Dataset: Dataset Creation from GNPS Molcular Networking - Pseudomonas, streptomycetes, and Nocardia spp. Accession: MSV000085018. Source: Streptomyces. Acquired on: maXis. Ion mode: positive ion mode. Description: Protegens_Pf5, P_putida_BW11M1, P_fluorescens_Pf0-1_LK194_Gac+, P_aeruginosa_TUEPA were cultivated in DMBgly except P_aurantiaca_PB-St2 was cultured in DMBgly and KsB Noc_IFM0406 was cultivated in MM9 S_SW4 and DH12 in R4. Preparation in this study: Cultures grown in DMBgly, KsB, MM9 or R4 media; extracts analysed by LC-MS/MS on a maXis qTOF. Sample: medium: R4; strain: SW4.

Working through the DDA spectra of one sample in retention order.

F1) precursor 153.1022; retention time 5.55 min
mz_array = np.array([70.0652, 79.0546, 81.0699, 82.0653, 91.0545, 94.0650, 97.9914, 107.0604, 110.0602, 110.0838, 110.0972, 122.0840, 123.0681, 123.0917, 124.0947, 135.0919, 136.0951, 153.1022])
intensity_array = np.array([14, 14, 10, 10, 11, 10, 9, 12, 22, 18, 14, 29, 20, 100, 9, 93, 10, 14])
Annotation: Ion formula C8H13N2O+; adduct and structure open. (p = 0.99).
Assigned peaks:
m/z 70.0652 C4H8N+ (loss of C4H5NO)
m/z 79.0546 C6H7+ (loss of C2H6N2O)
m/z 81.0699 C6H9+ (loss of C2H4N2O)
m/z 82.0653 C5H8N+ (loss of C3H5NO)
m/z 91.0545 C7H7+ (loss of CH6N2O)
m/z 94.0650 C6H8N+ (loss of C2H5NO)
m/z 107.0604 C6H7N2+ (loss of C2H6O)
m/z 110.0602 C6H8NO+ (loss of C2H5N)
m/z 110.0972 C7H12N+ (loss of HNCO)
m/z 122.0840 C7H10N2+•
m/z 123.0681 C7H9NO+•
m/z 123.0917 C7H11N2+ (loss of CH2O)
m/z 135.0919 C8H11N2+ (loss of H2O)
m/z 153.1022 C8H13N2O+ precursor

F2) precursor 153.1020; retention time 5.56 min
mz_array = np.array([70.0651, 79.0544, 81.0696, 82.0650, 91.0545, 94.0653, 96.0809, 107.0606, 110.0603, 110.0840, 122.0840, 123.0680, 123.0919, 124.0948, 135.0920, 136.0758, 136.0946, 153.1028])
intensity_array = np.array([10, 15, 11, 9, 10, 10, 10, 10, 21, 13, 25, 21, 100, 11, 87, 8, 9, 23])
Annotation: Likely formula C8H12N2O ([M+H]+, ion C8H13N2O+). (p = 0.96).
Assigned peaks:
m/z 70.0651 C4H8N+ (loss of C4H5NO)
m/z 79.0544 C6H7+ (loss of C2H6N2O)
m/z 81.0696 C6H9+ (loss of C2H4N2O)
m/z 82.0650 C5H8N+ (loss of C3H5NO)
m/z 91.0545 C7H7+ (loss of CH6N2O)
m/z 94.0653 C6H8N+ (loss of C2H5NO)
m/z 96.0809 C6H10N+ (loss of C2H3NO)
m/z 107.0606 C6H7N2+ (loss of C2H6O)
m/z 110.0603 C6H8NO+ (loss of C2H5N)
m/z 122.0840 C7H10N2+•
m/z 123.0680 C7H9NO+•
m/z 123.0919 C7H11N2+ (loss of CH2O)
m/z 135.0920 C8H11N2+ (loss of H2O)
m/z 136.0758 C8H10NO+ (loss of NH3)
m/z 153.1028 C8H13N2O+ precursor
Candidates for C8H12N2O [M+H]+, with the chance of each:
2-(3,6-dimethylpyrazin-2-yl)ethanol, Cc1cnc(C)c(CCO)n1: 10%
2-(5,6-dimethylpyrazin-2-yl)ethanol, Cc1ncc(CCO)nc1C: 7%
Cc1cnc(CCO)c(C)n1 (in silico): 5%
something else: 78%

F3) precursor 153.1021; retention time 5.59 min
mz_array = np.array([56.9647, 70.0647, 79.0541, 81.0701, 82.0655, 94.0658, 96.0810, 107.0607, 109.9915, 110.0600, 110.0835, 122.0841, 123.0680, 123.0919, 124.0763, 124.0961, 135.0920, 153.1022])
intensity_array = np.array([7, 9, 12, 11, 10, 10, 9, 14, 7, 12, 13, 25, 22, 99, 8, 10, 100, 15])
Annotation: Ion formula C8H13N2O+; adduct and structure open. (p = 1.00).
Assigned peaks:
m/z 70.0647 C4H8N+ (loss of C4H5NO)
m/z 79.0541 C6H7+ (loss of C2H6N2O)
m/z 81.0701 C6H9+ (loss of C2H4N2O)
m/z 82.0655 C5H8N+ (loss of C3H5NO)
m/z 94.0658 C6H8N+ (loss of C2H5NO)
m/z 96.0810 C6H10N+ (loss of C2H3NO)
m/z 107.0607 C6H7N2+ (loss of C2H6O)
m/z 110.0600 C6H8NO+ (loss of C2H5N)
m/z 122.0841 C7H10N2+•
m/z 123.0680 C7H9NO+•
m/z 123.0919 C7H11N2+ (loss of CH2O)
m/z 124.0763 C7H10NO+ (loss of CH3N)
m/z 135.0920 C8H11N2+ (loss of H2O)
m/z 153.1022 C8H13N2O+ precursor

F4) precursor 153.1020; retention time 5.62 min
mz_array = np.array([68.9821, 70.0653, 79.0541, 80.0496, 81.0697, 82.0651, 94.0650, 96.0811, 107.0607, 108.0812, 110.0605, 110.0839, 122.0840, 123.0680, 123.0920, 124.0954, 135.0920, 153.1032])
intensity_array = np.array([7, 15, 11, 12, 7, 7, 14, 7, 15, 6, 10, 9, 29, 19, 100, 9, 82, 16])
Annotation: Ion formula C8H13N2O+; adduct and structure open. Likely class: Diazines. (p = 1.00).
Assigned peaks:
m/z 70.0653 C4H8N+ (loss of C4H5NO)
m/z 79.0541 C6H7+ (loss of C2H6N2O)
m/z 80.0496 C5H6N+ (loss of C3H7NO)
m/z 81.0697 C6H9+ (loss of C2H4N2O)
m/z 82.0651 C5H8N+ (loss of C3H5NO)
m/z 94.0650 C6H8N+ (loss of C2H5NO)
m/z 96.0811 C6H10N+ (loss of C2H3NO)
m/z 107.0607 C6H7N2+ (loss of C2H6O)
m/z 108.0812 C7H10N+ (loss of CH3NO)
m/z 110.0605 C6H8NO+ (loss of C2H5N)
m/z 122.0840 C7H10N2+•
m/z 123.0680 C7H9NO+•
m/z 123.0920 C7H11N2+ (loss of CH2O)
m/z 135.0920 C8H11N2+ (loss of H2O)
m/z 153.1032 C8H13N2O+ precursor

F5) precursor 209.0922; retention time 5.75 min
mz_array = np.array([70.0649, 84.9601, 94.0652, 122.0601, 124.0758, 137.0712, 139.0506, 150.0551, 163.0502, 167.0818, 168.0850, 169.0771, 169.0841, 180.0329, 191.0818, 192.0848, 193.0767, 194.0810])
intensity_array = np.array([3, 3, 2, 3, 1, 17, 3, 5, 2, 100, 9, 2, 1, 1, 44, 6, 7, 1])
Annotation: Likely formula C10H12N2O3 ([M+H]+, ion C10H13N2O3+). (p = 0.96).
Assigned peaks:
m/z 137.0712 C7H9N2O+ (loss of C3H4O2)
m/z 150.0551 C8H8NO2+ (loss of C2H5NO)
m/z 167.0818 C8H11N2O2+ (loss of C2H2O)
m/z 191.0818 C10H11N2O2+ (loss of H2O)

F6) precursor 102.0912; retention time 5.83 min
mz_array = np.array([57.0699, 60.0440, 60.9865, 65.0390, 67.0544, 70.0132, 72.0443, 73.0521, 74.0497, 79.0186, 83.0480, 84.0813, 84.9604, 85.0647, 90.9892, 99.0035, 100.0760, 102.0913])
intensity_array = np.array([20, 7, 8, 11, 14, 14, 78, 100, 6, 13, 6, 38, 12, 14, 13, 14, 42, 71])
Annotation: Ion formula C5H12NO+; adduct and structure open. (p = 1.00).
Assigned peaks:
m/z 57.0699 C4H9+ (loss of CH3NO)
m/z 60.0440 C2H6NO+ (loss of C3H6)
m/z 67.0544 C5H7+ (loss of H2O + NH3)
m/z 72.0443 C3H6NO+ (loss of C2H6)
m/z 84.0813 C5H10N+ (loss of H2O)
m/z 85.0647 C5H9O+ (loss of NH3)
m/z 102.0913 C5H12NO+ precursor

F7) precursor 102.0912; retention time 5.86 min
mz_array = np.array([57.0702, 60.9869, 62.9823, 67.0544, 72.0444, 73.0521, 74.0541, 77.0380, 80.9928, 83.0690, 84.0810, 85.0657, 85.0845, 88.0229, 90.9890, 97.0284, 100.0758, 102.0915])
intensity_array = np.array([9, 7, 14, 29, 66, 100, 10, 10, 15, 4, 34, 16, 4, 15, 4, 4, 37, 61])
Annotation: Ion formula C5H12NO+; adduct and structure open. (p = 1.00).
Assigned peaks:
m/z 57.0702 C4H9+ (loss of CH3NO)
m/z 67.0544 C5H7+ (loss of H2O + NH3)
m/z 72.0444 C3H6NO+ (loss of C2H6)
m/z 84.0810 C5H10N+ (loss of H2O)
m/z 85.0657 C5H9O+ (loss of NH3)
m/z 102.0915 C5H12NO+ precursor

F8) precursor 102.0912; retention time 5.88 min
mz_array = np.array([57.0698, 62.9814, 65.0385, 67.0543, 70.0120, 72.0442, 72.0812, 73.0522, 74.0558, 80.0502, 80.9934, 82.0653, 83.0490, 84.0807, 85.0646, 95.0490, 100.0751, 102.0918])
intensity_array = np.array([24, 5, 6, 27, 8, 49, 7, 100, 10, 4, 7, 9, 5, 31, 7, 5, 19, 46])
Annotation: Ion formula C5H12NO+; adduct and structure open. (p = 1.00).
Assigned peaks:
m/z 57.0698 C4H9+ (loss of CH3NO)
m/z 67.0543 C5H7+ (loss of H2O + NH3)
m/z 72.0442 C3H6NO+ (loss of C2H6)
m/z 72.0812 C4H10N+ (loss of CH2O)
m/z 84.0807 C5H10N+ (loss of H2O)
m/z 85.0646 C5H9O+ (loss of NH3)
m/z 102.0918 C5H12NO+ precursor

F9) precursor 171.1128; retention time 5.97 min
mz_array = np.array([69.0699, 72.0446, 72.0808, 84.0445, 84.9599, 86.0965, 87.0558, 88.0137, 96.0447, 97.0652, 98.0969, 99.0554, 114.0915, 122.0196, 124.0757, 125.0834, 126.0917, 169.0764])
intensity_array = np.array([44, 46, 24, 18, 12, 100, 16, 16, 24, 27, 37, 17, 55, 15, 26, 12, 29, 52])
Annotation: Likely formula C8H14N2O2 ([M+H]+, ion C8H15N2O2+). Likely class: Carboxylic acids and derivatives. (p = 0.99).
Assigned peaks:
m/z 69.0699 C5H9+
m/z 72.0446 C3H6NO+ (loss of C5H9NO)
m/z 72.0808 C4H10N+ (loss of C4H5NO2)
m/z 84.0445 C4H6NO+ (loss of C4H9NO)
m/z 86.0965 C5H12N+ (loss of C3H3NO2)
m/z 87.0558 C3H7N2O+ (loss of C5H8O)
m/z 96.0447 C5H6NO+ (loss of C3H9NO)
m/z 97.0652 C6H9O+ (loss of C2H6N2O)
m/z 98.0969 C6H12N+ (loss of C2H3NO2)
m/z 99.0554 C4H7N2O+ (loss of C4H8O)
m/z 114.0915 C6H12NO+ (loss of C2H3NO)
m/z 124.0757 C7H10NO+ (loss of CH5NO)
m/z 126.0917 C7H12NO+ (loss of CH3NO)
Candidates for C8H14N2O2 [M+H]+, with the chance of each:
3-(2-methylpropyl)piperazine-2,5-dione, CC(C)CC1NC(=O)CNC1=O: 10%
something else: 90%

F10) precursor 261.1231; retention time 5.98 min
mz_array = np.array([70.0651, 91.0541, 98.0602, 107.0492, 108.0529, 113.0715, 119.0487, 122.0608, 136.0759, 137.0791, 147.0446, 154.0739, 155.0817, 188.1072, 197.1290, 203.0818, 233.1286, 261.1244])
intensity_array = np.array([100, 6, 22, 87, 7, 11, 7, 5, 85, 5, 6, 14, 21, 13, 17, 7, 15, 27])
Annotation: Formula C14H16N2O3, ion [M+H]+. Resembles cyclo(tyrosyl-prolyl) (O=C1C(Cc2ccc(O)cc2)N=C(O)C2CCCN12) but not peak for peak; possibly an isomer.
Assigned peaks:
m/z 70.0651 C4H8N+
m/z 98.0602 C5H8NO+
m/z 107.0492 C7H7O+
m/z 113.0715 C5H9N2O+
m/z 119.0487 C8H7O+
m/z 136.0759 C8H10NO+
m/z 147.0446 C9H7O2+
m/z 154.0739 C7H10N2O2+•
m/z 155.0817 C7H11N2O2+
m/z 188.1072 C12H14NO+ (loss of C2H3NO2)
m/z 233.1286 C13H17N2O2+ (loss of CO)
m/z 261.1244 C14H17N2O3+ precursor

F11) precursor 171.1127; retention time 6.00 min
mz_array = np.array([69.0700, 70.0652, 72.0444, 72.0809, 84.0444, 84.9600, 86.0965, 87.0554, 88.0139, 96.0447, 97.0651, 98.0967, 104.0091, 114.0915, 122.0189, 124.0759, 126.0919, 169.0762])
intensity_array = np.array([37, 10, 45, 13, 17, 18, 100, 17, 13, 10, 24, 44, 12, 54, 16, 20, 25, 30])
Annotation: Likely formula C8H14N2O2 ([M+H]+, ion C8H15N2O2+). (p = 0.99).
Assigned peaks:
m/z 69.0700 C5H9+
m/z 70.0652 C4H8N+
m/z 72.0444 C3H6NO+ (loss of C5H9NO)
m/z 72.0809 C4H10N+ (loss of C4H5NO2)
m/z 84.0444 C4H6NO+ (loss of C4H9NO)
m/z 86.0965 C5H12N+ (loss of C3H3NO2)
m/z 87.0554 C3H7N2O+ (loss of C5H8O)
m/z 96.0447 C5H6NO+ (loss of C3H9NO)
m/z 97.0651 C6H9O+ (loss of C2H6N2O)
m/z 98.0967 C6H12N+ (loss of C2H3NO2)
m/z 114.0915 C6H12NO+ (loss of C2H3NO)
m/z 124.0759 C7H10NO+ (loss of CH5NO)
m/z 126.0919 C7H12NO+ (loss of CH3NO)
Candidates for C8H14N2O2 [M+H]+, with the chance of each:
3-(2-methylpropyl)piperazine-2,5-dione, CC(C)CC1NC(=O)CNC1=O: 10%
something else: 90%

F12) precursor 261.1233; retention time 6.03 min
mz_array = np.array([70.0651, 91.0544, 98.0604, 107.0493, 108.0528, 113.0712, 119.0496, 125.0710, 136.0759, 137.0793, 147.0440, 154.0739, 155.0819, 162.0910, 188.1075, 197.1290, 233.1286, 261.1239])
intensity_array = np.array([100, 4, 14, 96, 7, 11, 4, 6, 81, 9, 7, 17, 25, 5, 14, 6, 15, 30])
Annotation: cyclo(tyrosyl-prolyl), C14H16N2O3, [M+H]+, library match (level 2). SMILES O=C1C(Cc2ccc(O)cc2)N=C(O)C2CCCN12.
Assigned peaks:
m/z 70.0651 C4H8N+ pyrrolinium (proline/pyrrolidine immonium)
m/z 98.0604 C5H8NO+
m/z 107.0493 C7H7O+ hydroxybenzyl
m/z 113.0712 C5H9N2O+
m/z 119.0496 C8H7O+
m/z 136.0759 C8H10NO+ tyrosine immonium
m/z 147.0440 C9H7O2+
m/z 154.0739 C7H10N2O2+•
m/z 155.0819 C7H11N2O2+
m/z 188.1075 C12H14NO+ (loss of C2H3NO2)
m/z 233.1286 C13H17N2O2+ (loss of CO)
m/z 261.1239 C14H17N2O3+ precursor

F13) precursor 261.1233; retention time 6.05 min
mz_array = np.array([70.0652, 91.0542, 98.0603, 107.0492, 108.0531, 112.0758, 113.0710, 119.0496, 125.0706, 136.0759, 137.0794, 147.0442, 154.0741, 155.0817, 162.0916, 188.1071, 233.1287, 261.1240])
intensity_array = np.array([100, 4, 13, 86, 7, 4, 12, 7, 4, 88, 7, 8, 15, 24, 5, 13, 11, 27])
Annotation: cyclo(tyrosyl-prolyl), C14H16N2O3, [M+H]+, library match (level 2). SMILES O=C1C(Cc2ccc(O)cc2)N=C(O)C2CCCN12.
Assigned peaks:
m/z 70.0652 C4H8N+ pyrrolinium (proline/pyrrolidine immonium)
m/z 98.0603 C5H8NO+
m/z 107.0492 C7H7O+ hydroxybenzyl
m/z 113.0710 C5H9N2O+
m/z 119.0496 C8H7O+
m/z 136.0759 C8H10NO+ tyrosine immonium
m/z 147.0442 C9H7O2+
m/z 154.0741 C7H10N2O2+•
m/z 155.0817 C7H11N2O2+
m/z 188.1071 C12H14NO+ (loss of C2H3NO2)
m/z 233.1287 C13H17N2O2+ (loss of CO)
m/z 261.1240 C14H17N2O3+ precursor

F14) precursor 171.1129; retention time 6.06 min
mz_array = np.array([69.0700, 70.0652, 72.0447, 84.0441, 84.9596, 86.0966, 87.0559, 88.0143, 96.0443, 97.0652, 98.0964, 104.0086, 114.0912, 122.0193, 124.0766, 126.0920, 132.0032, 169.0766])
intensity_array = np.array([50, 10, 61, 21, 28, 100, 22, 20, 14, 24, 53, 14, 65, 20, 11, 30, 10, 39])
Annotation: Likely formula C8H14N2O2 ([M+H]+, ion C8H15N2O2+). (p = 0.98).
Assigned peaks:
m/z 69.0700 C5H9+
m/z 70.0652 C4H8N+
m/z 72.0447 C3H6NO+ (loss of C5H9NO)
m/z 84.0441 C4H6NO+ (loss of C4H9NO)
m/z 86.0966 C5H12N+ (loss of C3H3NO2)
m/z 87.0559 C3H7N2O+ (loss of C5H8O)
m/z 96.0443 C5H6NO+ (loss of C3H9NO)
m/z 97.0652 C6H9O+ (loss of C2H6N2O)
m/z 98.0964 C6H12N+ (loss of C2H3NO2)
m/z 114.0912 C6H12NO+ (loss of C2H3NO)
m/z 124.0766 C7H10NO+ (loss of CH5NO)
m/z 126.0920 C7H12NO+ (loss of CH3NO)
Candidates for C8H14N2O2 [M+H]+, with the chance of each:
3-(2-methylpropyl)piperazine-2,5-dione, CC(C)CC1NC(=O)CNC1=O: 10%
something else: 90%

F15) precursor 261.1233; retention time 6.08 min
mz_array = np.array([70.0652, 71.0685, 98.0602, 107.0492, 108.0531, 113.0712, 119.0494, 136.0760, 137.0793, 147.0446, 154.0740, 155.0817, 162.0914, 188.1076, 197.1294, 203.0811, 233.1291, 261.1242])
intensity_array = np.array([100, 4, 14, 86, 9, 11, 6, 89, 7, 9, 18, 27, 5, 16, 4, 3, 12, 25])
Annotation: cyclo(tyrosyl-prolyl), C14H16N2O3, [M+H]+, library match (level 2). SMILES O=C1C(Cc2ccc(O)cc2)N=C(O)C2CCCN12.
Assigned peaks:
m/z 70.0652 C4H8N+ pyrrolinium (proline/pyrrolidine immonium)
m/z 98.0602 C5H8NO+
m/z 107.0492 C7H7O+ hydroxybenzyl
m/z 113.0712 C5H9N2O+
m/z 119.0494 C8H7O+
m/z 136.0760 C8H10NO+ tyrosine immonium
m/z 147.0446 C9H7O2+
m/z 154.0740 C7H10N2O2+•
m/z 155.0817 C7H11N2O2+
m/z 188.1076 C12H14NO+ (loss of C2H3NO2)
m/z 233.1291 C13H17N2O2+ (loss of CO)
m/z 261.1242 C14H17N2O3+ precursor

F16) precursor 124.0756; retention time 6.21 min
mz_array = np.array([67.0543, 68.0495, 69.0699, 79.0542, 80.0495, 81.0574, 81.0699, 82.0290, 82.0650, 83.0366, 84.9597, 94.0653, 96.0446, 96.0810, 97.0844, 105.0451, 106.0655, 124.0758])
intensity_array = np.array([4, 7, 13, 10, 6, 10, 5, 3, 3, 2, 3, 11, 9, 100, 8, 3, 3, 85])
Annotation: Likely formula C7H9NO ([M+H]+, ion C7H10NO+). (p = 0.86).
Assigned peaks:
m/z 68.0495 C4H6N+ (loss of C3H4O)
m/z 69.0699 C5H9+ (loss of C2HNO)
m/z 79.0542 C6H7+ (loss of CH3NO)
m/z 80.0495 C5H6N+ (loss of C2H4O)
m/z 81.0699 C6H9+ (loss of HNCO)
m/z 94.0653 C6H8N+ (loss of CH2O)
m/z 96.0446 C5H6NO+ (loss of C2H4)
m/z 96.0810 C6H10N+ (loss of CO)
m/z 124.0758 C7H10NO+ precursor

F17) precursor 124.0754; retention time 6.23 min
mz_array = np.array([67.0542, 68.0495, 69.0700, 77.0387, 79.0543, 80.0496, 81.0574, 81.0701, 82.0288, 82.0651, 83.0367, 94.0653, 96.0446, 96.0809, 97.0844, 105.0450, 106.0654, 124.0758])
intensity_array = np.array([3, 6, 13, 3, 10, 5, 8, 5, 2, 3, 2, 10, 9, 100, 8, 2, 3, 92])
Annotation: Likely formula C7H9NO ([M+H]+, ion C7H10NO+). (p = 0.86).
Assigned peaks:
m/z 68.0495 C4H6N+ (loss of C3H4O)
m/z 69.0700 C5H9+ (loss of C2HNO)
m/z 79.0543 C6H7+ (loss of CH3NO)
m/z 80.0496 C5H6N+ (loss of C2H4O)
m/z 81.0701 C6H9+ (loss of HNCO)
m/z 94.0653 C6H8N+ (loss of CH2O)
m/z 96.0446 C5H6NO+ (loss of C2H4)
m/z 96.0809 C6H10N+ (loss of CO)
m/z 124.0758 C7H10NO+ precursor

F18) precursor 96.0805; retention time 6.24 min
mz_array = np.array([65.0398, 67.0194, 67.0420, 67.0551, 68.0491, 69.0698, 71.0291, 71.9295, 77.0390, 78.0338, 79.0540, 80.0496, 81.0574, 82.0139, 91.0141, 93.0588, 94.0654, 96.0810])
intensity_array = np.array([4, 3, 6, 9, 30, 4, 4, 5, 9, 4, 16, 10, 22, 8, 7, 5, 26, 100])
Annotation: Ion formula C6H10N+; adduct and structure open. (p = 1.00).
Assigned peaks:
m/z 67.0551 C5H7+ (loss of CH3N)
m/z 68.0491 C4H6N+ (loss of C2H4)
m/z 69.0698 C5H9+ (loss of HCN)
m/z 79.0540 C6H7+ (loss of NH3)
m/z 80.0496 C5H6N+ (loss of CH4)
m/z 96.0810 C6H10N+ precursor

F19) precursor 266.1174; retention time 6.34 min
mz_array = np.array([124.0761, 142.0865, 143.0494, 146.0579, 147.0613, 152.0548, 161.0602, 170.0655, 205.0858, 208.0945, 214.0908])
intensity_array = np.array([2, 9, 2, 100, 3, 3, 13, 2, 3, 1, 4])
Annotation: Unknown.

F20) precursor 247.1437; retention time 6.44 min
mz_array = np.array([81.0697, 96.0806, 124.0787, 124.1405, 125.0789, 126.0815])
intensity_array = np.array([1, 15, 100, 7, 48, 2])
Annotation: Unassigned.

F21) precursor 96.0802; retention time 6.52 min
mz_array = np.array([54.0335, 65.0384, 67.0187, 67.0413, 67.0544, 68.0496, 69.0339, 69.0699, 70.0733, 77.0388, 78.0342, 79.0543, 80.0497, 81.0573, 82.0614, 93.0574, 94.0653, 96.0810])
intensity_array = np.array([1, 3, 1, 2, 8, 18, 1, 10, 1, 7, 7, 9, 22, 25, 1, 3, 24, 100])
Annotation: Ion formula C6H10N+; adduct and structure open. (p = 1.00).
Assigned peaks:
m/z 54.0335 C3H4N+ (loss of C3H6)
m/z 65.0384 C5H5+ (loss of CH5N)
m/z 67.0544 C5H7+ (loss of CH3N)
m/z 68.0496 C4H6N+ (loss of C2H4)
m/z 69.0699 C5H9+ (loss of HCN)
m/z 79.0543 C6H7+ (loss of NH3)
m/z 80.0497 C5H6N+ (loss of CH4)
m/z 96.0810 C6H10N+ precursor

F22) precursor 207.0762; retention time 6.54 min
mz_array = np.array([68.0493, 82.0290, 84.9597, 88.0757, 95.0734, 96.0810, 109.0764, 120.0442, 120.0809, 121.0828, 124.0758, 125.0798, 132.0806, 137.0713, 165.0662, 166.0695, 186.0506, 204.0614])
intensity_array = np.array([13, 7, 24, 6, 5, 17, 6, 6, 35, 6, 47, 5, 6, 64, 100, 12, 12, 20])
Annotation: Ion formula C10H11N2O3+; adduct and structure open. (p = 0.96).
Assigned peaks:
m/z 68.0493 C4H6N+
m/z 82.0290 C4H4NO+
m/z 109.0764 C6H9N2+ (loss of C4H2O3)
m/z 120.0442 C7H6NO+ (loss of C3H5NO2)
m/z 120.0809 C8H10N+ (loss of C2HNO3)
m/z 124.0758 C7H10NO+ (loss of C3HNO2)
m/z 132.0806 C9H10N+ (loss of CHNO3)
m/z 137.0713 C7H9N2O+ (loss of C3H2O2)
m/z 165.0662 C8H9N2O2+ (loss of C2H2O)

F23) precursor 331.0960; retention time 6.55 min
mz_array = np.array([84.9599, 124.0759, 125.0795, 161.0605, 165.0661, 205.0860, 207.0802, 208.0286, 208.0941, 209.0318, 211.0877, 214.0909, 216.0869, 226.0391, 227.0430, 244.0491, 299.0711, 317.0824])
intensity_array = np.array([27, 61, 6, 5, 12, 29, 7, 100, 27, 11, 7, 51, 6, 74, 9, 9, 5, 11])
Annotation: Unknown.

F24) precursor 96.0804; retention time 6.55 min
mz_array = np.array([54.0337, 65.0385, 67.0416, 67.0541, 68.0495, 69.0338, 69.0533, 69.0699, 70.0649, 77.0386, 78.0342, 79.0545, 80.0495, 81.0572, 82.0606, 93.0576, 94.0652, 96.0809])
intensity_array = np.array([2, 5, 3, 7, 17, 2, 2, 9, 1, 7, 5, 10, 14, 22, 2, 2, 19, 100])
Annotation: Ion formula C6H10N+; adduct and structure open. (p = 1.00).
Assigned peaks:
m/z 54.0337 C3H4N+ (loss of C3H6)
m/z 65.0385 C5H5+ (loss of CH5N)
m/z 67.0541 C5H7+ (loss of CH3N)
m/z 68.0495 C4H6N+ (loss of C2H4)
m/z 69.0699 C5H9+ (loss of HCN)
m/z 79.0545 C6H7+ (loss of NH3)
m/z 80.0495 C5H6N+ (loss of CH4)
m/z 96.0809 C6H10N+ precursor

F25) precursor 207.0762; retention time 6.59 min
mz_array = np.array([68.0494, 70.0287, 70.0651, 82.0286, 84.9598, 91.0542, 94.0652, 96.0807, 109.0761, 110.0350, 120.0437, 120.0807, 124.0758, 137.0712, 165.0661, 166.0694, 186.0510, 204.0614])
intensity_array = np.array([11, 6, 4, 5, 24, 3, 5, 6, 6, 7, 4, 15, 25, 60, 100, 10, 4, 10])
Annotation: Ion formula C10H11N2O3+; adduct and structure open. (p = 0.96).
Assigned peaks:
m/z 68.0494 C4H6N+
m/z 70.0287 C3H4NO+
m/z 82.0286 C4H4NO+
m/z 94.0652 C6H8N+
m/z 109.0761 C6H9N2+ (loss of C4H2O3)
m/z 120.0807 C8H10N+ (loss of C2HNO3)
m/z 124.0758 C7H10NO+ (loss of C3HNO2)
m/z 137.0712 C7H9N2O+ (loss of C3H2O2)
m/z 165.0661 C8H9N2O2+ (loss of C2H2O)

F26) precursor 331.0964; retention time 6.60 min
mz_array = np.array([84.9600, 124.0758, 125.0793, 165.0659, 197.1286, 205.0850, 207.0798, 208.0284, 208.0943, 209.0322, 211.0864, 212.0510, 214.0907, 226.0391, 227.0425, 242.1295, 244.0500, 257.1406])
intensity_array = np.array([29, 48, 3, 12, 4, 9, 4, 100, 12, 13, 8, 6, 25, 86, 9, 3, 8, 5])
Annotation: No confident match or formula.

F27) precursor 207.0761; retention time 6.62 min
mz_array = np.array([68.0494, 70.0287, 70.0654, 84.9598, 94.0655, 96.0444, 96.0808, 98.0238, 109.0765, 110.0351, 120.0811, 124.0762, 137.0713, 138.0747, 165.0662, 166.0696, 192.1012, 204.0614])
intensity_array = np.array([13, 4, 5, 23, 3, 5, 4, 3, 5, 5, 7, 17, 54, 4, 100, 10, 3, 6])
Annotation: Ion formula C10H11N2O3+; adduct and structure open. (p = 0.96).
Assigned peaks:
m/z 68.0494 C4H6N+
m/z 70.0287 C3H4NO+
m/z 70.0654 C4H8N+
m/z 96.0444 C5H6NO+
m/z 109.0765 C6H9N2+ (loss of C4H2O3)
m/z 120.0811 C8H10N+ (loss of C2HNO3)
m/z 124.0762 C7H10NO+ (loss of C3HNO2)
m/z 137.0713 C7H9N2O+ (loss of C3H2O2)
m/z 165.0662 C8H9N2O2+ (loss of C2H2O)

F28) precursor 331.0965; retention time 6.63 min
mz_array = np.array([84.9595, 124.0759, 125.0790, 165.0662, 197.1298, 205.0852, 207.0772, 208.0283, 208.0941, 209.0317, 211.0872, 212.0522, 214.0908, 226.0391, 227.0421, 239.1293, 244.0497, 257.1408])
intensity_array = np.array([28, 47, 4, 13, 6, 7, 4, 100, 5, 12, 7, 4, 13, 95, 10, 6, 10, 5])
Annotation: No confident match or formula.

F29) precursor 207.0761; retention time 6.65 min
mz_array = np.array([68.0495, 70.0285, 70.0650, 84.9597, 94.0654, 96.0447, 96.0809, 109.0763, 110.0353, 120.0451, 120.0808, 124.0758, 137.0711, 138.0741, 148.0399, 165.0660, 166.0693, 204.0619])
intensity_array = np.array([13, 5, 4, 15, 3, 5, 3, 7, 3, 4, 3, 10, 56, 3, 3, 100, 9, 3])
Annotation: Ion formula C10H11N2O3+; adduct and structure open. (p = 0.96).
Assigned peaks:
m/z 68.0495 C4H6N+
m/z 70.0285 C3H4NO+
m/z 70.0650 C4H8N+
m/z 96.0447 C5H6NO+
m/z 109.0763 C6H9N2+ (loss of C4H2O3)
m/z 124.0758 C7H10NO+ (loss of C3HNO2)
m/z 137.0711 C7H9N2O+ (loss of C3H2O2)
m/z 165.0660 C8H9N2O2+ (loss of C2H2O)
